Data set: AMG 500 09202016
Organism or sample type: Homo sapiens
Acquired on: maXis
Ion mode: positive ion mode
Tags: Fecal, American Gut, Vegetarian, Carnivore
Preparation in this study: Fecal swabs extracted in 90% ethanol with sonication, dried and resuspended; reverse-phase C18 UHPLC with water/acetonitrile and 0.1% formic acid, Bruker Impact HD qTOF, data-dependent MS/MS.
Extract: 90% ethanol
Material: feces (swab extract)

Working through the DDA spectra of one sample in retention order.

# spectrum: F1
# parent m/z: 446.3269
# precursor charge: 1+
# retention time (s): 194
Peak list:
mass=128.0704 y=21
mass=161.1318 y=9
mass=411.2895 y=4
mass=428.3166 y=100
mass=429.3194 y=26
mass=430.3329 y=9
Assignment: Ion formula C27H44NO4+; adduct and structure open. Class: Steroids and steroid derivatives. Estimated probability 1.00.
Fragment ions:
- m/z 428.3166 C27H42NO3+ (H2O lost)
- m/z 411.2895 C27H39O3+ (H2O + NH3 lost)
- m/z 161.1318 C12H17+
- m/z 128.0704 C6H10NO2+

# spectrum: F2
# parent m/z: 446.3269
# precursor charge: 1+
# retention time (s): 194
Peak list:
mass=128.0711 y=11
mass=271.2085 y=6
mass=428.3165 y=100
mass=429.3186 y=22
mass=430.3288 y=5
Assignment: Ion formula C27H44NO4+; adduct and structure open. Class: Steroids and steroid derivatives. Estimated probability 1.00.
Fragment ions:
- m/z 428.3165 C27H42NO3+ (H2O lost)
- m/z 128.0711 C6H10NO2+

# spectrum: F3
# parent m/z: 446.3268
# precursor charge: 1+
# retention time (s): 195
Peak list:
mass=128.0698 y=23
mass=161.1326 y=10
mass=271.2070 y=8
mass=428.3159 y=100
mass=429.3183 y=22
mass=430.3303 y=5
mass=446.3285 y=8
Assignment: Ion formula C27H44NO4+; adduct and structure open. Estimated probability 1.00.
Fragment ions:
- m/z 446.3285 C27H44NO4+ precursor
- m/z 428.3159 C27H42NO3+ (H2O lost)
- m/z 161.1326 C12H17+
- m/z 128.0698 C6H10NO2+

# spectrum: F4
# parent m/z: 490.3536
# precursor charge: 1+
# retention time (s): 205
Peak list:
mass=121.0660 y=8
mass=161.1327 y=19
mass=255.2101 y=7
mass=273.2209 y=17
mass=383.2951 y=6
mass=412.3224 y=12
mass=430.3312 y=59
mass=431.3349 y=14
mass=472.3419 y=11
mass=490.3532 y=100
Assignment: Ion formula C29H48NO5+; adduct and structure open. Class: Steroids and steroid derivatives. Estimated probability 1.00.
Fragment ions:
- m/z 490.3532 C29H48NO5+ precursor
- m/z 472.3419 C29H46NO4+ (H2O lost)
- m/z 430.3312 C27H44NO3+ (C2H4O2 lost)
- m/z 412.3224 C27H42NO2+ (C2H6O3 lost)
- m/z 383.2951 C26H39O2+
- m/z 273.2209 C19H29O+
- m/z 255.2101 C19H27+
- m/z 161.1327 C12H17+

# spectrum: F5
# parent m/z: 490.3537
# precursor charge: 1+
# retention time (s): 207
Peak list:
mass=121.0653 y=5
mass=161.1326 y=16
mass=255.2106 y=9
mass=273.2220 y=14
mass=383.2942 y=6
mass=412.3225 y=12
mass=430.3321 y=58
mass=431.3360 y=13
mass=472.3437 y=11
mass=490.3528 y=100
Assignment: Ion formula C29H48NO5+; adduct and structure open. Estimated probability 1.00.
Fragment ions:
- m/z 490.3528 C29H48NO5+ precursor
- m/z 472.3437 C29H46NO4+ (H2O lost)
- m/z 430.3321 C27H44NO3+ (C2H4O2 lost)
- m/z 412.3225 C27H42NO2+ (C2H6O3 lost)
- m/z 383.2942 C26H39O2+
- m/z 273.2220 C19H29O+
- m/z 255.2106 C19H27+
- m/z 161.1326 C12H17+
- m/z 121.0653 C8H9O+

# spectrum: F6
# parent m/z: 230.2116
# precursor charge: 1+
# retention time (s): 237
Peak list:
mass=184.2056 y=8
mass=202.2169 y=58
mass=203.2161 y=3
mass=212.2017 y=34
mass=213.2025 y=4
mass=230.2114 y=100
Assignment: Likely formula C13H27NO2 ([M+H]+, ion C13H28NO2+). Estimated probability 0.98.
Fragment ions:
- m/z 230.2114 C13H28NO2+ precursor
- m/z 212.2017 C13H26NO+ (H2O lost)
- m/z 202.2169 C12H28NO+ (CO lost)
- m/z 184.2056 C12H26N+ (CH2O2 lost)

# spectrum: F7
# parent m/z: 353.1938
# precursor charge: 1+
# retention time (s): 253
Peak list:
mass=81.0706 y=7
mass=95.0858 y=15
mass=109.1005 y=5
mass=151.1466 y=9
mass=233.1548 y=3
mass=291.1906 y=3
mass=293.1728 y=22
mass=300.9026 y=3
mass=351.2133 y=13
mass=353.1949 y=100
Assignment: Likely formula C17H30O6 ([M+Na]+, ion C17H30NaO6+). Estimated probability 0.95.
Possible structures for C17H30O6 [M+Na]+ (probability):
- (3,7-diacetyloxy-2,8-dimethylnonan-5-yl) acetate, CC(=O)OC(CC(OC(C)=O)C(C)C)CC(OC(C)=O)C(C)C: 11%
- 2,2-bis(acetyloxymethyl)nonyl acetate, CCCCCCCC(COC(C)=O)(COC(C)=O)COC(C)=O: 11%
- other: 78%
Fragment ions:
- m/z 353.1949 C17H30NaO6+ precursor
- m/z 293.1728 C15H26NaO4+ (C2H4O2 lost)
- m/z 233.1548 C15H21O2+
- m/z 109.1005 C8H13+
- m/z 95.0858 C7H11+
- m/z 81.0706 C6H9+

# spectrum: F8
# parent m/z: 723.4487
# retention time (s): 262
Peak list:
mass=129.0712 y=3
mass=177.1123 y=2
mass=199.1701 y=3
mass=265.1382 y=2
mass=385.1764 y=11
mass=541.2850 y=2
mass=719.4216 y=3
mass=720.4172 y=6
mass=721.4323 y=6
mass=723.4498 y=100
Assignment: Unassigned.

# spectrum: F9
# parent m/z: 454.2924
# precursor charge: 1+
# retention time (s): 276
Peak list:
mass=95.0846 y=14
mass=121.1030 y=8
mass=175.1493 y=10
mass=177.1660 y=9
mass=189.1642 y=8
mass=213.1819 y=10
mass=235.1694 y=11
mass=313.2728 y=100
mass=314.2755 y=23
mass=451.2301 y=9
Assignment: Fragments are those of a lysophosphatidylethanolamine. Mass fits LPE 16:0, C21H44NO7P, as [M+H]+.
Fragment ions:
- m/z 235.1694 C15H23O2+
- m/z 189.1642 C14H21+
- m/z 95.0846 C7H11+

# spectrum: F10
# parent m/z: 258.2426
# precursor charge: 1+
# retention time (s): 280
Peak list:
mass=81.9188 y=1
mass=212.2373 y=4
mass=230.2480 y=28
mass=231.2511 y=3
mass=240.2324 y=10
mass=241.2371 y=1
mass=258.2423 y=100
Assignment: Likely formula C15H31NO2 ([M+H]+, ion C15H32NO2+). Estimated probability 0.94.
Fragment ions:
- m/z 258.2423 C15H32NO2+ precursor
- m/z 240.2324 C15H30NO+ (H2O lost)
- m/z 230.2480 C14H32NO+ (CO lost)
- m/z 212.2373 C14H30N+ (CH2O2 lost)

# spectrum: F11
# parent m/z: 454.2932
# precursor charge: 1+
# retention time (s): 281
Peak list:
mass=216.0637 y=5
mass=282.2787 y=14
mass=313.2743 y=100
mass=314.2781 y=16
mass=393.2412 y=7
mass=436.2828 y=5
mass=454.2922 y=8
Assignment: LPE 16:0, C21H44NO7P, [M+H]+; lysophosphatidylethanolamine by its class-specific fragments. The spectrum gives chain length, not branching or attachment site.
Fragment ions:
- m/z 454.2922 C21H45NO7P+ precursor
- m/z 436.2828 C21H43NO6P+ (H2O lost)
- m/z 393.2412 C19H38O6P+ (C2H7NO lost)
- m/z 313.2743 C19H37O3+
- m/z 282.2787 C18H36NO+
- m/z 216.0637 C5H15NO6P+

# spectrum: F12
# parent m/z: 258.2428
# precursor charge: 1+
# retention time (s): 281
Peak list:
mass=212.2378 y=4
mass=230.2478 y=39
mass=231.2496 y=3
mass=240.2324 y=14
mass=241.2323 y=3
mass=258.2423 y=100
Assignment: Likely formula C15H31NO2 ([M+H]+, ion C15H32NO2+). Estimated probability 0.95.
Fragment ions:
- m/z 258.2423 C15H32NO2+ precursor
- m/z 240.2324 C15H30NO+ (H2O lost)
- m/z 230.2478 C14H32NO+ (CO lost)
- m/z 212.2378 C14H30N+ (CH2O2 lost)
